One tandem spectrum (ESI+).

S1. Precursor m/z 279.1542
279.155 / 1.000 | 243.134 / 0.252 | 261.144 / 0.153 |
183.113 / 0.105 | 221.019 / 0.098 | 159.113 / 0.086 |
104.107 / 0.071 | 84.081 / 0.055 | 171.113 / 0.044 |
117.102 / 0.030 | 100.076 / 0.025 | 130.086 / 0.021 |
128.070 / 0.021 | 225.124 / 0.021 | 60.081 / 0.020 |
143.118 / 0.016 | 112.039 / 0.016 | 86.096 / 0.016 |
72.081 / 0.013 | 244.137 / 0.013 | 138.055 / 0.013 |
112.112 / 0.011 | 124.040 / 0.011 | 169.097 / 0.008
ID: Ion formula probably C11H23N2O6+. (p = 0.70). RT 14 s.
Candidates, with the chance of each: NC(CCCCNCC(=O)C(O)C(O)CO)C(=O)O as [M+H]+ 19%; C[N+](C)(C)CC(=O)NC1C(O)OC(CO)C(O)C1O as [M]+ 5%; not listed 76%
Peaks: m/z 60.081 C3H10N+; m/z 72.081 C4H10N+; m/z 84.081 C5H10N+ (C6H13NO6 lost); m/z 86.096 C5H12N+ (C6H11NO6 lost); m/z 100.076 C5H10NO+ (C6H13NO5 lost); m/z 104.107 C5H14NO+ (C6H9NO5 lost); m/z 112.039 C5H6NO2+ (C6H17NO4 lost); m/z 112.112 C7H14N+ (C4H9NO6 lost); m/z 117.102 C5H13N2O+ (C6H10O5 lost); m/z 124.040 C6H6NO2+ (C5H17NO4 lost); m/z 128.070 C6H10NO2+ (C5H13NO4 lost); m/z 130.086 C6H12NO2+ (C5H11NO4 lost); m/z 138.055 C7H8NO2+ (C4H15NO4 lost); m/z 143.118 C7H15N2O+ (C4H8O5 lost); m/z 159.113 C7H15N2O2+ (C4H8O4 lost); m/z 171.113 C8H15N2O2+ (C3H8O4 lost); m/z 183.113 C9H15N2O2+ (C2H8O4 lost); m/z 225.124 C11H17N2O3+ (3 H2O lost); m/z 243.134 C11H19N2O4+ (2 H2O lost); m/z 261.144 C11H21N2O5+ (H2O lost); m/z 279.155 C11H23N2O6+ precursor

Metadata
Source: Rattus norvegicus
Acquired on: Q Exactive
Preparation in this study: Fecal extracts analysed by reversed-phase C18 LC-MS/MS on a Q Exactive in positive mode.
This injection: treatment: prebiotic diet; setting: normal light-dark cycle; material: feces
Project: ONR Primary - Rat - fecal
